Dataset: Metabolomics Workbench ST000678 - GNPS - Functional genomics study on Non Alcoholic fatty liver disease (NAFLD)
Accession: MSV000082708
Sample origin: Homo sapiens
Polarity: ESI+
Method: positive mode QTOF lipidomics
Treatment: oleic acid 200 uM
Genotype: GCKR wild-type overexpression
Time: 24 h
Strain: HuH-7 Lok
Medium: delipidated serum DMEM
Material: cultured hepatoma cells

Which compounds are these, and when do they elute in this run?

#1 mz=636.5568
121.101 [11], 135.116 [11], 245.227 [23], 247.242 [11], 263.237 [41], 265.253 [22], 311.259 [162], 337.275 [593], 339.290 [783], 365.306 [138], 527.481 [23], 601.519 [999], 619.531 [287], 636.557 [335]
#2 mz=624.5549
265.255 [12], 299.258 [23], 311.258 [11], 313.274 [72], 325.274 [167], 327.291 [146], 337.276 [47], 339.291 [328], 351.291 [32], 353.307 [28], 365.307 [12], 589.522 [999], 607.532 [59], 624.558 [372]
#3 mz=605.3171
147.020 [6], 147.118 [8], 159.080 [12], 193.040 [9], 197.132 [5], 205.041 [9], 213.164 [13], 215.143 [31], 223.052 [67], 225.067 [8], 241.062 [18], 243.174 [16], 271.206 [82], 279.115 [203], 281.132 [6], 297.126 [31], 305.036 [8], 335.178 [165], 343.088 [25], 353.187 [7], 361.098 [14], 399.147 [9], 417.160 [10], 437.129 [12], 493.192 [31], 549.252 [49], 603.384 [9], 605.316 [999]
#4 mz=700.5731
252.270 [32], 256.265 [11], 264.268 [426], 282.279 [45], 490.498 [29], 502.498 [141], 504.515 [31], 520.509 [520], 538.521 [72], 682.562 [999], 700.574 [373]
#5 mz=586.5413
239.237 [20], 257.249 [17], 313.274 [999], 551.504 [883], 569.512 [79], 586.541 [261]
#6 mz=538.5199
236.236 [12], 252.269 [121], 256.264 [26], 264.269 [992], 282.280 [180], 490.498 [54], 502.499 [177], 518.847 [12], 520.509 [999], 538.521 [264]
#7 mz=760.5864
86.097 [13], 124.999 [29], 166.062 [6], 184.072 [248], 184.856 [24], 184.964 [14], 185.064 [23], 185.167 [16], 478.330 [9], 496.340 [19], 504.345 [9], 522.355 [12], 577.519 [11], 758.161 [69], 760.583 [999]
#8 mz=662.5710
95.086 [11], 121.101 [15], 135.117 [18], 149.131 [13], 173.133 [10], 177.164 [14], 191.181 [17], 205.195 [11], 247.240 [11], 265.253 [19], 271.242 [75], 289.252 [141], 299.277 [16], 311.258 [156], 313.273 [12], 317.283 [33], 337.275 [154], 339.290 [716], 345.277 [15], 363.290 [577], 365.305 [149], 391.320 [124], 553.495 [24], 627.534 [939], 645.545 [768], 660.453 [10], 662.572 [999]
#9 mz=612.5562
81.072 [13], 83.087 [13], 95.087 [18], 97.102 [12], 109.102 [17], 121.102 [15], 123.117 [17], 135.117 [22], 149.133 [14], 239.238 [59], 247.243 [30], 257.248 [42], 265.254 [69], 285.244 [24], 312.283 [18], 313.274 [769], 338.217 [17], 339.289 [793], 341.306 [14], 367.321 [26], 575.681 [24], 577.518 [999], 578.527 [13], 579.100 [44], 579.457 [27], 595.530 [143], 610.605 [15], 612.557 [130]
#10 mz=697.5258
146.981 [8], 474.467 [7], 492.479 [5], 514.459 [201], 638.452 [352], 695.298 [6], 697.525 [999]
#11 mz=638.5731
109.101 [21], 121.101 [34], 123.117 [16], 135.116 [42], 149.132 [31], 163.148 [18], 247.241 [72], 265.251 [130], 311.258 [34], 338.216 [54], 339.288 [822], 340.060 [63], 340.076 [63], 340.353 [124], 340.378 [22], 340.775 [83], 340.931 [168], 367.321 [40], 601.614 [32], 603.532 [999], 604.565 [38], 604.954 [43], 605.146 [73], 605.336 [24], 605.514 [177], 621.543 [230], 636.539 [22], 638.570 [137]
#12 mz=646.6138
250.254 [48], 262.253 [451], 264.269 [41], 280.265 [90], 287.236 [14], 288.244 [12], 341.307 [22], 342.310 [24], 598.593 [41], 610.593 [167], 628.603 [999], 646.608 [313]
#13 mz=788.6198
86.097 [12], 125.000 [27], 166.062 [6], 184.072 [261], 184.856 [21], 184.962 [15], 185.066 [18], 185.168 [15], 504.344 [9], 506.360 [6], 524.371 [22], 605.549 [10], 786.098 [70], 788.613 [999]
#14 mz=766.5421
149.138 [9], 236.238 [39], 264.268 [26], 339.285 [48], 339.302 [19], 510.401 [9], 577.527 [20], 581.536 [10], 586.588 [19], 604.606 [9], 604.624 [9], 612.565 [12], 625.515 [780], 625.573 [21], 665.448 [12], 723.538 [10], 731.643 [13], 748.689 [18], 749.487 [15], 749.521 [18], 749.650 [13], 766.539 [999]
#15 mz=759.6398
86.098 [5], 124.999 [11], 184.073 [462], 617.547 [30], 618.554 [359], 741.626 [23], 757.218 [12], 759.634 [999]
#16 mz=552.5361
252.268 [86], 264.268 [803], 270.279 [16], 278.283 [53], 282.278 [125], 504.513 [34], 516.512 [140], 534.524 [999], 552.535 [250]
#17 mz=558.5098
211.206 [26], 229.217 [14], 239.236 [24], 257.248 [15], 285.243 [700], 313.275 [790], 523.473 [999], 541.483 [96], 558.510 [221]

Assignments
1 (636.5568): diacylglycerol; DG 18:1_18:2; C39H70O5; [M+NH4]+. Retention 7.7 min.
Peak formulas, by exact mass: 263.237 = C18H31O+; 311.259 = C19H35O3+; 337.275 = C21H37O3+; 339.290 = C21H39O3+; 365.306 = C23H41O3+; 601.519 = C39H69O4+; 619.531 = C39H71O5+; 636.557 = C39H74NO5+ (precursor)
2 (624.5549): diacylglycerol; DG 35:2; C38H70O5; [M+NH4]+. Retention 7.9 min.
Peak formulas, by exact mass: 313.274 = C19H37O3+; 325.274 = C20H37O3+; 327.291 = C23H37N+•; 339.291 = C21H39O3+; 589.522 = C38H69O4+; 607.532 = C38H71O5+; 624.558 = C38H74NO5+ (precursor)
3 (605.3171): C33H50O6P2, [M+H]+: Bis (2,4-di-tert-butylphenyl) pentaerythritol diphosphite or an isomer (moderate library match). C12(COP(Oc3ccc(C(C)(C)C)cc3C(C)(C)C)OC1)COP(Oc1ccc(C(C)(C)C)cc1C(C)(C)C)OC2. Retention 7.3 min.
Peak formulas, by exact mass: 159.080 = C11H11O+; 213.164 = C16H21+; 215.143 = C15H19O+; 223.052 = C11H12O3P+; 243.174 = C17H23O+; 271.206 = C19H27O+; 335.178 = C19H28O3P+; 605.316 = C33H51O6P2+ (precursor)
4 (700.5731): Fragments are those of a hexosylceramide. Mass fits HexCer 18:1;O2/16:0, C40H77NO8, as [M+H]+. Retention 6.2 min.
Peak formulas, by exact mass: 264.268 = C18H34N+; 282.279 = C18H36NO+; 502.498 = C34H64NO+; 520.509 = C34H66NO2+; 538.521 = C34H68NO3+; 682.562 = C40H76NO7+; 700.574 = C40H78NO8+ (precursor)
5 (586.5413): Level 3: DG 16:0_16:0 | C35H68O5 | [M+NH4]+. Retention 7.8 min.
Peak formulas, by exact mass: 313.274 = C19H37O3+; 551.504 = C35H67O4+; 569.512 = C35H69O5+; 586.541 = C35H72NO5+ (precursor)
6 (538.5199): Head-group and chain ions give ceramide: Cer 18:1;O2/16:0, C34H67NO3, [M+H]+. Retention 6.8 min.
Peak formulas, by exact mass: 252.269 = C17H34N+; 264.269 = C18H34N+; 282.280 = C18H36NO+; 490.498 = C33H64NO+; 502.499 = C34H64NO+; 520.509 = C34H66NO2+; 538.521 = C34H68NO3+ (precursor)
7 (760.5864): [M+H]+ of PC 34:1, C42H82NO8P (rule-based lipid annotation). Retention 6.6 min.
Peak formulas, by exact mass: 86.097 = C5H12N+; 124.999 = C2H6O4P+; 184.072 = C5H15NO4P+; 496.340 = C24H51NO7P+; 522.355 = C26H53NO7P+; 577.519 = C37H69O4+; 760.583 = C42H83NO8P+ (precursor)
8 (662.5710): diacylglycerol; DG 18:1_20:3; C41H72O5; [M+NH4]+. Retention 7.8 min.
Peak formulas, by exact mass: 271.242 = C20H31+; 289.252 = C20H33O+; 311.258 = C19H35O3+; 337.275 = C21H37O3+; 339.290 = C21H39O3+; 363.290 = C23H39O3+; 365.305 = C23H41O3+; 391.320 = C25H43O3+; 627.534 = C41H71O4+; 645.545 = C41H73O5+; 662.572 = C41H76NO5+ (precursor)
9 (612.5562): [M+NH4]+ of DG 16:0_18:1, C37H70O5 (rule-based lipid annotation). Retention 7.9 min.
Peak formulas, by exact mass: 239.238 = C16H31O+; 257.248 = C16H33O2+; 265.254 = C18H33O+; 313.274 = C19H37O3+; 339.289 = C21H39O3+; 577.518 = C37H69O4+; 595.530 = C37H71O5+; 612.557 = C37H74NO5+ (precursor)
10 (697.5258): Lipid SM 32:1;O2 (C37H75N2O6P, [M+Na]+); chains and positions are not fixed. Retention 5.0 min.
Peak formulas, by exact mass: 638.452 = C34H66NNaO6P+; 697.525 = C37H75N2NaO6P+ (precursor)
11 (638.5731): Level 3: DG 18:1_18:1 | C39H72O5 | [M+NH4]+. Retention 8.0 min.
Peak formulas, by exact mass: 135.116 = C10H15+; 247.241 = C18H31+; 265.251 = C18H33O+; 339.288 = C21H39O3+; 603.532 = C39H71O4+; 621.543 = C39H73O5+; 638.570 = C39H76NO5+ (precursor)
12 (646.6138): Ion C42H80NO3+, likely [M+H]+ of C42H79NO3; structure open. Retention 8.1 min.
Peak formulas, by exact mass: 250.254 = C17H32N+; 262.253 = C18H32N+; 264.269 = C18H34N+; 280.265 = C18H34NO+; 598.593 = C41H76NO+; 610.593 = C42H76NO+; 628.603 = C42H78NO2+; 646.608 = C42H80NO3+ (precursor)
13 (788.6198): Fragments are those of a phosphatidylcholine. Mass fits PC 36:1, C44H86NO8P, as [M+H]+. Only the total of carbons and double bonds is known. Retention 7.1 min.
Peak formulas, by exact mass: 125.000 = C2H6O4P+; 184.072 = C5H15NO4P+; 524.371 = C26H55NO7P+; 788.613 = C44H87NO8P+ (precursor)
14 (766.5421): Fragments are those of a phosphatidylethanolamine. Mass fits PE 38:5, C43H76NO8P, as [M+H]+. Retention 8.0 min.
Peak formulas, by exact mass: 236.238 = C16H30N+; 766.539 = C43H77NO8P+ (precursor)
15 (759.6398): Level 3: SM 38:1;O2 | C43H87N2O6P | [M+H]+. Retention 7.1 min.
Peak formulas, by exact mass: 184.073 = C5H15NO4P+; 741.626 = C43H86N2O5P+; 759.634 = C43H88N2O6P+ (precursor)
16 (552.5361): Cer 18:1;O2/17:0, C35H69NO3, [M+H]+; ceramide by its class-specific fragments. Double-bond positions are not determined. Retention 7.1 min.
Peak formulas, by exact mass: 252.268 = C17H34N+; 264.268 = C18H34N+; 278.283 = C19H36N+; 282.278 = C18H36NO+; 516.512 = C35H66NO+; 534.524 = C35H68NO2+; 552.535 = C35H70NO3+ (precursor)
17 (558.5098): Level 3: DG 14:0_16:0 | C33H64O5 | [M+NH4]+. Retention 7.3 min.
Peak formulas, by exact mass: 285.243 = C17H33O3+; 313.275 = C19H37O3+; 523.473 = C33H63O4+; 541.483 = C33H65O5+; 558.510 = C33H68NO5+ (precursor)
